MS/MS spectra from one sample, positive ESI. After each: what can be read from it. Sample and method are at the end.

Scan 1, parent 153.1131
85.077:148[C4H9N2+ (loss of C3H4N2)] 95.061:231[C5H7N2+ (loss of C2H6N2)] 109.076:140[C6H9N2+ (loss of CH4N2)] 110.072:320[C5H8N3+ (loss of C2H5N)] 111.080:171 111.092:523[C6H11N2+ (loss of CH2N2)] 112.087:999[C5H10N3+ (loss of C2H3N)] 114.103:178[C5H12N3+ (loss of C2HN)] 136.087:267[C7H10N3+ (loss of NH3)] 153.113:892[C7H13N4+ precursor]
-> The ion is C7H13N4+. Confidence 1.00. tR 9.2 min.

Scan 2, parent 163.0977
81.045:355[C4H5N2+ (loss of C4H6N2)] 82.053:244 83.061:157[C4H7N2+ (loss of C4H4N2)] 95.061:186[C5H7N2+ (loss of C3H4N2)] 113.964:268 122.071:798[C6H8N3+ (loss of C2H3N)] 123.079:285 131.974:207 136.087:269[C7H10N3+ (loss of HCN)] 163.098:999[C8H11N4+ precursor]
-> The ion is C8H11N4+. Confidence 1.00. tR 9.4 min.

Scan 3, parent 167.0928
85.077:38 97.076:36 109.076:99[C6H9N2+ (loss of CH2N2O)] 111.092:80[C6H11N2+ (loss of CN2O)] 124.087:116[C6H10N3+ (loss of HNCO)] 125.082:999[C5H9N4+ (loss of C2H2O)] 126.086:62 126.102:52 150.102:88 167.092:126[C7H11N4O+ precursor]
-> C7H11N4O+; most likely C7H10N4O as [M+H]+. No structure assigned. Class: Organonitrogen compounds. Confidence 0.94. tR 9.6 min.
Chance of each structure for C7H10N4O [M+H]+: CC(=O)Nc1nc(C)nc(C)n1 (in silico) 6% | CC(=O)Nc1nnc(C)c(C)n1 (in silico) 5% | N-[6-(methylamino)pyrimidin-4-yl]acetamide, CNc1cc(NC(C)=O)ncn1 4% | other 85%

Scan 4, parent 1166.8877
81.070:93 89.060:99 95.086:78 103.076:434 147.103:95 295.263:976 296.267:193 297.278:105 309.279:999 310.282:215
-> Unknown. tR 9.7 min.

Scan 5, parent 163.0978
81.045:414[C4H5N2+ (loss of C4H6N2)] 82.053:300 83.061:154[C4H7N2+ (loss of C4H4N2)] 95.061:180[C5H7N2+ (loss of C3H4N2)] 97.076:143[C5H9N2+ (loss of C3H2N2)] 122.072:891[C6H8N3+ (loss of C2H3N)] 123.079:321 124.087:135[C6H10N3+ (loss of C2HN)] 136.087:345[C7H10N3+ (loss of HCN)] 163.098:999[C8H11N4+ precursor]
-> The ion is C8H11N4+. Confidence 1.00. tR 9.7 min.

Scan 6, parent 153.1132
85.077:149[C4H9N2+ (loss of C3H4N2)] 95.061:266[C5H7N2+ (loss of C2H6N2)] 97.076:124[C5H9N2+ (loss of C2H4N2)] 109.076:172[C6H9N2+ (loss of CH4N2)] 110.072:344[C5H8N3+ (loss of C2H5N)] 111.080:368 111.092:500[C6H11N2+ (loss of CH2N2)] 112.087:999[C5H10N3+ (loss of C2H3N)] 136.087:357[C7H10N3+ (loss of NH3)] 153.113:800[C7H13N4+ precursor]
-> The ion is C7H13N4+. Confidence 1.00. tR 9.8 min.

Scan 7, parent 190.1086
80.050:155[C5H6N+] 107.061:212[C6H7N2+ (loss of C3H5N3)] 108.056:160[C5H6N3+ (loss of C4H6N2)] 110.072:200[C5H8N3+ (loss of C4H4N2)] 122.071:157[C6H8N3+ (loss of C3H4N2)] 124.087:147[C6H10N3+ (loss of C3H2N2)] 148.087:318[C8H10N3+ (loss of CH2N2)] 149.082:999[C7H9N4+ (loss of C2H3N)] 150.089:173 190.108:436[C9H12N5+ precursor]
-> The ion is C9H12N5+. Confidence 0.97. tR 10.0 min.

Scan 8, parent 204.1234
95.062:270[C5H7N2+] 110.072:262[C5H8N3+ (loss of C5H6N2)] 122.072:494[C6H8N3+ (loss of C4H6N2)] 124.087:323[C6H10N3+ (loss of C4H4N2)] 136.087:321[C7H10N3+ (loss of C3H4N2)] 161.084:320[C8H9N4+ (loss of C2H5N)] 162.105:328[C9H12N3+ (loss of CH2N2)] 163.098:851[C8H11N4+ (loss of C2H3N)] 164.095:341[C7H10N5+ (loss of C3H4)] 204.124:999[C10H14N5+ precursor]
-> The ion is C10H14N5+. Confidence 1.00. tR 10.3 min.

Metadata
MS platform: Q Exactive
Preparation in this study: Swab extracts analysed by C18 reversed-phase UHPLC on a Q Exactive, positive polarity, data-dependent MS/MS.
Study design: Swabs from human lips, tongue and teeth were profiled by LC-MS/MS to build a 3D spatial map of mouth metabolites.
Method: C18 RP-UHPLC, Q Exactive, positive mode
Run type: standard
Study: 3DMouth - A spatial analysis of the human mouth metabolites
